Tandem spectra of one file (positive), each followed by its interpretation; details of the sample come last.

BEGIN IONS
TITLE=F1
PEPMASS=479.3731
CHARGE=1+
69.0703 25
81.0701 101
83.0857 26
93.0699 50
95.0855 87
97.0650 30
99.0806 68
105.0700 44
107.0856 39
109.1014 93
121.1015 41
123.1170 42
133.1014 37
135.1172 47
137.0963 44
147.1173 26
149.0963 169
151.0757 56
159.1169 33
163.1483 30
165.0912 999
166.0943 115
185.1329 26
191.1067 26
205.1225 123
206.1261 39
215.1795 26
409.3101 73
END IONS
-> Ion C29H51O5+, likely [M+H]+ of C29H50O5; structure open. Likely class: Prenol lipids. (p = 0.92). Retention 5.0 min.
Ranked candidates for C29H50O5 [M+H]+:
  Cc1c(C)c2c(c(C)c1O)CCC(C)(CCCC(C)CCCC(C)(O)CCC(O)C(C)(C)O)O2 0.30
  Cc1c(C)c2c(c(C)c1O)CCC(C)(CCCC(CO)CCCC(CO)CCCC(C)CO)O2 0.12
  CCC(O)C(O)CCC(C)(O)CCCC(C)CCCC1(C)CCc2c(C)c(O)c(C)c(C)c2O1 0.06
  something else 0.52
Assigned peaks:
  409.3101 = C28H41O2+ (loss of CH10O3)
  205.1225 = C13H17O2+
  165.0912 = C10H13O2+
  151.0757 = C9H11O2+
  149.0963 = C10H13O+
  137.0963 = C9H13O+
  135.1172 = C10H15+
  123.1170 = C9H15+
  121.1015 = C9H13+
  109.1014 = C8H13+
  105.0700 = C8H9+
  99.0806 = C6H11O+
  95.0855 = C7H11+
  93.0699 = C7H9+
  81.0701 = C6H9+

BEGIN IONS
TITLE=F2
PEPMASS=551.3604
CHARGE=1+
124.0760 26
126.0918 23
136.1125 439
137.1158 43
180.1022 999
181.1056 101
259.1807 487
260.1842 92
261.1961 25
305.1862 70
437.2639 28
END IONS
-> No confident match or formula. Retention 5.1 min.

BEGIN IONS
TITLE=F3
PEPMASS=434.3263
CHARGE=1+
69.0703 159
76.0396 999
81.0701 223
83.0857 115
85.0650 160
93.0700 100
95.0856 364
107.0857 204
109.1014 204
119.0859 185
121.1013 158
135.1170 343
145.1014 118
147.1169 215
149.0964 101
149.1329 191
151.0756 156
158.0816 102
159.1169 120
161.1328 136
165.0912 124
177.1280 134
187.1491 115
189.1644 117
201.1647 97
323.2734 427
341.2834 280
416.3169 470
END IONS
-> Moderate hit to Glycolithocholic acid, CC(CCC(=O)NCC(=O)O)C1CCC2C3CCC4CC(O)CCC4(C)C3CCC12C; C26H43NO4 as [M+H]+. The formula is firmer than the structure. Belongs to Steroids and steroid derivatives. Retention 5.1 min.
Assigned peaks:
  416.3169 = C26H42NO3+ (loss of H2O)
  341.2834 = C24H37O+ (loss of C2H7NO3)
  323.2734 = C24H35+
  201.1647 = C15H21+
  189.1644 = C14H21+
  187.1491 = C14H19+
  161.1328 = C12H17+
  159.1169 = C12H15+
  158.0816 = C7H12NO3+
  149.1329 = C11H17+
  147.1169 = C11H15+
  145.1014 = C11H13+
  135.1170 = C10H15+
  121.1013 = C9H13+
  119.0859 = C9H11+
  109.1014 = C8H13+
  107.0857 = C8H11+
  95.0856 = C7H11+
  93.0700 = C7H9+
  85.0650 = C5H9O+
  81.0701 = C6H9+
  76.0396 = C2H6NO2+

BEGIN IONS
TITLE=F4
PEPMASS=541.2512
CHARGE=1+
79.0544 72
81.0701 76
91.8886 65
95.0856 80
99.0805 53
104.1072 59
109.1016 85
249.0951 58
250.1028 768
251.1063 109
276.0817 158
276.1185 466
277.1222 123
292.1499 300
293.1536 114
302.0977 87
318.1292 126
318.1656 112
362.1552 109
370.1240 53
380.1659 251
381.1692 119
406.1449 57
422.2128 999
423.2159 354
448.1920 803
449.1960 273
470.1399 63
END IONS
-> The ion is C33H34FN2O4+. Likely class: Pyrroles. (p = 1.00). Retention 5.1 min.
Assigned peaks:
  370.1240 = C24H17FNO2+
  318.1656 = C22H21FN+
  292.1499 = C20H19FN+
  276.1185 = C19H15FN+
  250.1028 = C17H13FN+
  109.1016 = C8H13+
  104.1072 = C5H14NO+
  99.0805 = C6H11O+
  95.0856 = C7H11+
  81.0701 = C6H9+
  79.0544 = C6H7+

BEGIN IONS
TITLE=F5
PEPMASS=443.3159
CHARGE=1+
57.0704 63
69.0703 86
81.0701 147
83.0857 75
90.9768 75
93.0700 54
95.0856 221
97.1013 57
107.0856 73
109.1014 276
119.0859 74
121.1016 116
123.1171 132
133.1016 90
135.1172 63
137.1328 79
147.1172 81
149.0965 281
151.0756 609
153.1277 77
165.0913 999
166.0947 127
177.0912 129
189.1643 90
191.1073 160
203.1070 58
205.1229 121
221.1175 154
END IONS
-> The ion is C28H43O4+. Likely class: Prenol lipids. (p = 0.99). Retention 5.1 min.
Assigned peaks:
  221.1175 = C13H17O3+
  205.1229 = C13H17O2+
  203.1070 = C13H15O2+
  191.1073 = C12H15O2+
  189.1643 = C14H21+
  177.0912 = C11H13O2+
  165.0913 = C10H13O2+
  153.1277 = C10H17O+
  151.0756 = C9H11O2+
  149.0965 = C10H13O+
  147.1172 = C11H15+
  137.1328 = C10H17+
  135.1172 = C10H15+
  133.1016 = C10H13+
  123.1171 = C9H15+
  121.1016 = C9H13+
  119.0859 = C9H11+
  109.1014 = C8H13+
  107.0856 = C8H11+
  97.1013 = C7H13+
  95.0856 = C7H11+
  93.0700 = C7H9+
  83.0857 = C6H11+
  81.0701 = C6H9+
  69.0703 = C5H9+
  57.0704 = C4H9+

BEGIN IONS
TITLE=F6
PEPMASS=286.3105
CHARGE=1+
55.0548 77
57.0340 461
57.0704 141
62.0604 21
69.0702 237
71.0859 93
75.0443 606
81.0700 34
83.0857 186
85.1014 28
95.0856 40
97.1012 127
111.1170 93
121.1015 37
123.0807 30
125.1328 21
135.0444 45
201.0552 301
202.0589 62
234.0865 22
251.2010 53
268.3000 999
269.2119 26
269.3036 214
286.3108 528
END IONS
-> Ion C18H40NO+, likely [M+H]+ of C18H39NO; structure open. (p = 0.97). Retention 5.1 min.
Ranked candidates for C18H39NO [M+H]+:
  1-aminooctadecan-7-ol, CCCCCCCCCCCC(O)CCCCCCN 0.21
  18-aminooctadecan-7-ol, CCCCCCC(O)CCCCCCCCCCCN 0.13
  18-aminooctadecan-9-ol, CCCCCCCCC(O)CCCCCCCCCN 0.11
  1-aminooctadecan-9-ol, CCCCCCCCCC(O)CCCCCCCCN 0.10
  something else 0.45
Assigned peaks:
  286.3108 = precursor
  268.3000 = C18H38N+ (loss of H2O)
  111.1170 = C8H15+
  97.1012 = C7H13+
  83.0857 = C6H11+
  71.0859 = C5H11+
  69.0702 = C5H9+
  57.0704 = C4H9+
  57.0340 = C3H5O+
  55.0548 = C4H7+

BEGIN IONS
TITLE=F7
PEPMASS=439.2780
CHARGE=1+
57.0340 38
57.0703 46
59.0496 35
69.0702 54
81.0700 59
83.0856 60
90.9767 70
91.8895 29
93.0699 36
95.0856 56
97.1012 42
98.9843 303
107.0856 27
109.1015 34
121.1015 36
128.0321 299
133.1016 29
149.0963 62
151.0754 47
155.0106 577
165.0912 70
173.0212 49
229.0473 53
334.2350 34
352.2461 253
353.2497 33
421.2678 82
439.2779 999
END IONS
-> Ion C21H40N2NaO6+, likely [M+Na]+ of C21H40N2O6; structure open. (p = 0.95). Retention 5.2 min.
Assigned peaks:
  439.2779 = precursor
  421.2678 = C21H38N2NaO5+ (loss of H2O)
  352.2461 = C18H35NNaO4+ (loss of C3H5NO2)
  334.2350 = C18H33NNaO3+
  165.0912 = C10H13O2+
  151.0754 = C9H11O2+
  149.0963 = C10H13O+
  133.1016 = C10H13+
  128.0321 = C3H7NNaO3+
  121.1015 = C9H13+
  109.1015 = C8H13+
  107.0856 = C8H11+
  97.1012 = C7H13+
  95.0856 = C7H11+
  93.0699 = C7H9+
  83.0856 = C6H11+
  81.0700 = C6H9+
  69.0702 = C5H9+
  59.0496 = C3H7O+
  57.0703 = C4H9+
  57.0340 = C3H5O+

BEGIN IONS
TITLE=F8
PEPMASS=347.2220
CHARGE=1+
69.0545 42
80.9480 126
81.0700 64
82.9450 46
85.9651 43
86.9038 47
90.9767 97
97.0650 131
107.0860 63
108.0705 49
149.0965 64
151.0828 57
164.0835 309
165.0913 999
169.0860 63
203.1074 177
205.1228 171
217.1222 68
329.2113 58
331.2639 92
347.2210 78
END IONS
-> Ion C21H31O4+, likely [M+H]+ of C21H30O4; structure open. (p = 0.92). Retention 5.3 min.
Ranked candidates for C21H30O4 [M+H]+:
  CCOC(=O)C(C)=CCCC1(C)CCc2c(C)c(O)c(C)c(C)c2O1 0.30
  7'-carboxy-alpha-tocotrienol, CC(=CCCC1(C)CCc2c(C)c(O)c(C)c(C)c2O1)CCC(=O)O 0.18
  CC(=O)Oc1c(C)c(C)c2c(c1C)CCC(C)(CCC1OC1(C)C)O2 0.03
  something else 0.49
Assigned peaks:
  347.2210 = precursor
  329.2113 = C21H29O3+ (loss of H2O)
  217.1222 = C14H17O2+
  205.1228 = C13H17O2+
  203.1074 = C13H15O2+
  169.0860 = C9H13O3+
  165.0913 = C10H13O2+
  164.0835 = C10H12O2+•
  149.0965 = C10H13O+
  107.0860 = C8H11+
  97.0650 = C6H9O+
  81.0700 = C6H9+

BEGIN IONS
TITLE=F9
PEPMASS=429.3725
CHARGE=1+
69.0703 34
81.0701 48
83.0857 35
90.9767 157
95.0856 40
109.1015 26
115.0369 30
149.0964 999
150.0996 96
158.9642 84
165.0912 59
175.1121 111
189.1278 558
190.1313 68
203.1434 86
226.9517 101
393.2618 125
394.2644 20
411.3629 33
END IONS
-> The ion is C29H49O2+. Likely class: Prenol lipids. (p = 1.00). Retention 5.3 min.
Ranked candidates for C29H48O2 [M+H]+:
  CC(C)=CCCC(C)CCCC(C)CCCC1(C)CCc2c(C)c(O)c(C)c(C)c2O1 0.09
  Cc1cc(C)c2c(c1C)OC(C)(CCCC(C)CCCC(C)CCCC1(C)CO1)CC2 (in silico) 0.06
  Cc1cc(C)c2c(c1C)OC(C)(CCCC(C)CCCC(C)CCCC(C)C=O)CC2 (in silico) 0.04
  something else 0.81
Assigned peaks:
  203.1434 = C14H19O+
  189.1278 = C13H17O+
  175.1121 = C12H15O+
  165.0912 = C10H13O2+
  149.0964 = C10H13O+
  95.0856 = C7H11+
  81.0701 = C6H9+

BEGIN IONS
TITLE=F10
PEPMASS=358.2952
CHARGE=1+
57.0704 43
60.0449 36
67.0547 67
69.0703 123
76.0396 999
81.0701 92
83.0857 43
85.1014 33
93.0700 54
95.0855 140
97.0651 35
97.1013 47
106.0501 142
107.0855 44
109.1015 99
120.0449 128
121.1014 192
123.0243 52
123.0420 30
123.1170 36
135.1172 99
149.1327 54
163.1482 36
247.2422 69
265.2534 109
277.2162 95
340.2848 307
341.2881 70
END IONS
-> The ion is C20H40NO4+. Likely class: Carboxylic acids and derivatives. (p = 1.00). Retention 5.3 min.
Assigned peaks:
  340.2848 = C20H38NO3+ (loss of H2O)
  277.2162 = C18H29O2+ (loss of C2H11NO2)
  265.2534 = C18H33O+ (loss of C2H7NO3)
  247.2422 = C18H31+
  149.1327 = C11H17+
  135.1172 = C10H15+
  121.1014 = C9H13+
  120.0449 = C7H6NO+
  109.1015 = C8H13+
  107.0855 = C8H11+
  106.0501 = C3H8NO3+
  97.1013 = C7H13+
  95.0855 = C7H11+
  93.0700 = C7H9+
  83.0857 = C6H11+
  81.0701 = C6H9+
  76.0396 = C2H6NO2+
  69.0703 = C5H9+
  67.0547 = C5H7+
  57.0704 = C4H9+

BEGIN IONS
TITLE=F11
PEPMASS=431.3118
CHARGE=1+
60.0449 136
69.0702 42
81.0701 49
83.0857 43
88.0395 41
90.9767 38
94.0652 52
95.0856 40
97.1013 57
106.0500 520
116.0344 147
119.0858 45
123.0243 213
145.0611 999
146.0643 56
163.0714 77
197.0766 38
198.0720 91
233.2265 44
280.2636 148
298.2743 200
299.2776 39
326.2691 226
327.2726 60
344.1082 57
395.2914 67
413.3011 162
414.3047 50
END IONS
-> Ion C22H43N2O6+, likely [M+H]+ of C22H42N2O6; structure open. Likely class: Carboxylic acids and derivatives. (p = 0.97). Retention 5.3 min.
Ranked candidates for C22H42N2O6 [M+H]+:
  N-3-hydroxy-13-methyl-hexadecanoyl glycyl-serine, CC(C)CCCCCCCCCCCC(O)CC(=O)NCC(=O)NC(CO)C(=O)O 0.30
  CCCCCCCCCCCCCCC(O)CC(=O)NCC(=O)NC(CO)C(=O)O (in silico) 0.03
  CCCC(C)CCCCCCCCCC(O)CC(=O)NCC(=O)NC(CO)C(=O)O 0.03
  something else 0.64
Assigned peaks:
  413.3011 = C22H41N2O5+ (loss of H2O)
  395.2914 = C22H39N2O4+ (loss of 2 H2O)
  326.2691 = C19H36NO3+
  298.2743 = C18H36NO2+
  280.2636 = C18H34NO+
  233.2265 = C17H29+
  163.0714 = C5H11N2O4+
  145.0611 = C5H9N2O3+
  119.0858 = C9H11+
  116.0344 = C4H6NO3+
  106.0500 = C3H8NO3+
  97.1013 = C7H13+
  95.0856 = C7H11+
  94.0652 = C6H8N+
  88.0395 = C3H6NO2+
  83.0857 = C6H11+
  81.0701 = C6H9+
  69.0702 = C5H9+
  60.0449 = C2H6NO+

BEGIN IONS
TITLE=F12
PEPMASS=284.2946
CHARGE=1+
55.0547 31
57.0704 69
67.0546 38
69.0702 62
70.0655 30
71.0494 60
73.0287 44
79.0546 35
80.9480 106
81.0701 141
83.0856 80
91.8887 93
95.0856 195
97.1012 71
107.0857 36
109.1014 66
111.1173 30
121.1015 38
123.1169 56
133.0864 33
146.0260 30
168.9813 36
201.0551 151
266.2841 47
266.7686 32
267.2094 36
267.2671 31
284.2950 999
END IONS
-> The ion is C18H38NO+. (p = 0.99). Retention 5.4 min.
Assigned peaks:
  284.2950 = precursor
  266.2841 = C18H36N+ (loss of H2O)
  123.1169 = C9H15+
  121.1015 = C9H13+
  111.1173 = C8H15+
  109.1014 = C8H13+
  107.0857 = C8H11+
  97.1012 = C7H13+
  95.0856 = C7H11+
  83.0856 = C6H11+
  81.0701 = C6H9+
  79.0546 = C6H7+
  71.0494 = C4H7O+
  70.0655 = C4H8N+
  69.0702 = C5H9+
  67.0546 = C5H7+
  57.0704 = C4H9+
  55.0547 = C4H7+

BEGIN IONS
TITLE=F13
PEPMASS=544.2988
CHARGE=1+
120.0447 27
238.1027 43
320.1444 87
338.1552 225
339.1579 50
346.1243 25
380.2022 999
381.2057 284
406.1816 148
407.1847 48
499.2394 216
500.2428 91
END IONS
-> Unknown. Retention 5.4 min.

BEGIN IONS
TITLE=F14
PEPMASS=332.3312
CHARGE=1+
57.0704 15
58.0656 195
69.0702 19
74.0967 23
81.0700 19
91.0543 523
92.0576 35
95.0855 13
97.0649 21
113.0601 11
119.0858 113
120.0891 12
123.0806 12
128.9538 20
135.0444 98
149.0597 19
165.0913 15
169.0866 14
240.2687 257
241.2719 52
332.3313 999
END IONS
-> [M]+ of C23H42N: Benzyl-dimethyl-tetradecylammonium, CCCCCCCCCCCCCC[N+](C)(C)Cc1ccccc1, or an isomer much like it. Likely class: Benzene and substituted derivatives. (p = 0.93). Retention 5.4 min.
Ranked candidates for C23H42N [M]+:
  Benzyl-dimethyl-tetradecylammonium, CCCCCCCCCCCCCC[N+](C)(C)Cc1ccccc1 0.93
  something else 0.07
Assigned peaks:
  332.3313 = precursor
  240.2687 = C16H34N+ (loss of C7H8)
  119.0858 = C9H11+
  91.0543 = C7H7+
  74.0967 = C4H12N+
  58.0656 = C3H8N+

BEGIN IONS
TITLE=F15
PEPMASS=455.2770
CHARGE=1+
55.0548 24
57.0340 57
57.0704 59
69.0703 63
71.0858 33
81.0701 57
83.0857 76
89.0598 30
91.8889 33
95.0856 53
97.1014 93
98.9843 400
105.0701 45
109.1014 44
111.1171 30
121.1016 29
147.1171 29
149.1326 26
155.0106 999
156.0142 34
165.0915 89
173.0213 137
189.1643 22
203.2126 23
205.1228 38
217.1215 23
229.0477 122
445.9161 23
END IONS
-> The ion is C21H44O8P+. Likely class: Glycerophospholipids. (p = 0.98). Retention 5.5 min.
Assigned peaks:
  229.0477 = C6H14O7P+
  173.0213 = C3H10O6P+
  165.0915 = C10H13O2+
  155.0106 = C3H8O5P+
  109.1014 = C8H13+
  105.0701 = C8H9+
  98.9843 = H4O4P+
  97.1014 = C7H13+
  95.0856 = C7H11+
  83.0857 = C6H11+
  81.0701 = C6H9+
  69.0703 = C5H9+
  57.0704 = C4H9+
  57.0340 = C3H5O+

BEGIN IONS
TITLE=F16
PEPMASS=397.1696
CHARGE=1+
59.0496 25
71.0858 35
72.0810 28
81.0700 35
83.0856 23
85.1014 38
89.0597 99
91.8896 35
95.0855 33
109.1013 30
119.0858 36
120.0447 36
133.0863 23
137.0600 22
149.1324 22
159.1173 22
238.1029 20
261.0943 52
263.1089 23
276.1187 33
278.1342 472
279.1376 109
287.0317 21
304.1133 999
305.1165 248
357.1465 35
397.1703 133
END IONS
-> Unassigned. Retention 5.5 min.

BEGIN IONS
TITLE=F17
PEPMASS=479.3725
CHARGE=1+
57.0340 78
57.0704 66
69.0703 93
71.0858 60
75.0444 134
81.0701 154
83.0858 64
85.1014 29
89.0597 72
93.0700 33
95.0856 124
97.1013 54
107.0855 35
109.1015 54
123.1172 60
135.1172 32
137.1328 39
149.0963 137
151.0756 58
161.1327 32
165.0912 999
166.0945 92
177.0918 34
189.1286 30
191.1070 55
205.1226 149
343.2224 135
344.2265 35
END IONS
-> Ion C29H51O5+, likely [M+H]+ of C29H50O5; structure open. Likely class: Prenol lipids. (p = 0.94). Retention 5.6 min.
Ranked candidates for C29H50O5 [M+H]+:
  Cc1c(C)c2c(c(C)c1O)CCC(C)(CCCC(C)CCCC(C)(O)CCC(O)C(C)(C)O)O2 0.30
  Cc1c(C)c2c(c(C)c1O)CCC(C)(CCCC(CO)CCCC(CO)CCCC(C)CO)O2 0.12
  CCC(O)C(O)CCC(C)(O)CCCC(C)CCCC1(C)CCc2c(C)c(O)c(C)c(C)c2O1 0.06
  something else 0.52
Assigned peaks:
  205.1226 = C13H17O2+
  191.1070 = C12H15O2+
  165.0912 = C10H13O2+
  151.0756 = C9H11O2+
  149.0963 = C10H13O+
  123.1172 = C9H15+
  109.1015 = C8H13+
  97.1013 = C7H13+
  95.0856 = C7H11+
  83.0858 = C6H11+
  81.0701 = C6H9+
  75.0444 = C3H7O2+
  71.0858 = C5H11+
  69.0703 = C5H9+
  57.0704 = C4H9+
  57.0340 = C3H5O+

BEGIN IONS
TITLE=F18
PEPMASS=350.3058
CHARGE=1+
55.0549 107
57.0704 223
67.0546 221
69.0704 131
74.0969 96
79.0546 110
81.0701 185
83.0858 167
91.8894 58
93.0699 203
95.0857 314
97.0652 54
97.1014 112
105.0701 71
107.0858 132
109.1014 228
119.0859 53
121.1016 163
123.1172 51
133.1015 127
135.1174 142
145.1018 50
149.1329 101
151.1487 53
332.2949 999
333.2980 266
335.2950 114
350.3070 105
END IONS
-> The ion is C22H40NO2+. (p = 1.00). Retention 5.6 min.
Assigned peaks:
  350.3070 = precursor
  332.2949 = C22H38NO+ (loss of H2O)
  151.1487 = C11H19+
  149.1329 = C11H17+
  145.1018 = C11H13+
  135.1174 = C10H15+
  133.1015 = C10H13+
  123.1172 = C9H15+
  121.1016 = C9H13+
  119.0859 = C9H11+
  109.1014 = C8H13+
  107.0858 = C8H11+
  105.0701 = C8H9+
  97.1014 = C7H13+
  97.0652 = C6H9O+
  95.0857 = C7H11+
  93.0699 = C7H9+
  83.0858 = C6H11+
  81.0701 = C6H9+
  79.0546 = C6H7+
  74.0969 = C4H12N+
  69.0704 = C5H9+
  67.0546 = C5H7+
  57.0704 = C4H9+
  55.0549 = C4H7+

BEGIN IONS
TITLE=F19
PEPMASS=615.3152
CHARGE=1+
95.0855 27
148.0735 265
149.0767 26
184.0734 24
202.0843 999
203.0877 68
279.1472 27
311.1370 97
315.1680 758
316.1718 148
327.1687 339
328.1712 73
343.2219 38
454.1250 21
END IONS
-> Ion C33H44N4NaO6+, likely [M+Na]+ of C33H44N4O6; structure open. Likely class: Tetrapyrroles and derivatives. (p = 0.97). Retention 5.6 min.
Ranked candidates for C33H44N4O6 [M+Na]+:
  C=CC1=C(C)C(Cc2[nH]c(CC3=C(CCC(=O)O)C(C)C(=CC4NC(=O)C(C)C4CC)N3)c(CCC(=O)O)c2C)NC1=O 0.14
  something else 0.86
Assigned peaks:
  327.1687 = C17H24N2NaO3+
  311.1370 = C16H20N2NaO3+
  202.0843 = C10H13NNaO2+
  148.0735 = C7H11NNaO+

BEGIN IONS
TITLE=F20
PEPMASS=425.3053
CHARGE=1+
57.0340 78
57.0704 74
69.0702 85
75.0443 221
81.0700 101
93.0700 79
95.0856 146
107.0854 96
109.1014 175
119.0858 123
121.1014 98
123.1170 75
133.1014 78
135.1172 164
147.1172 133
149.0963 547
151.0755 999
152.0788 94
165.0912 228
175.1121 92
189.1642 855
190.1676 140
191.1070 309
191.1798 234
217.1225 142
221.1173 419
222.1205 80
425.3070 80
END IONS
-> Tentative composition C28H41O3+. (p = 0.78). Retention 5.8 min.
Assigned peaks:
  425.3070 = precursor
  221.1173 = C13H17O3+
  217.1225 = C14H17O2+
  191.1798 = C14H23+
  191.1070 = C12H15O2+
  189.1642 = C14H21+
  175.1121 = C12H15O+
  165.0912 = C10H13O2+
  151.0755 = C9H11O2+
  149.0963 = C10H13O+
  147.1172 = C11H15+
  135.1172 = C10H15+
  133.1014 = C10H13+
  123.1170 = C9H15+
  121.1014 = C9H13+
  119.0858 = C9H11+
  109.1014 = C8H13+
  107.0854 = C8H11+
  95.0856 = C7H11+
  93.0700 = C7H9+
  81.0700 = C6H9+
  75.0443 = C3H7O2+
  69.0702 = C5H9+
  57.0704 = C4H9+
  57.0340 = C3H5O+

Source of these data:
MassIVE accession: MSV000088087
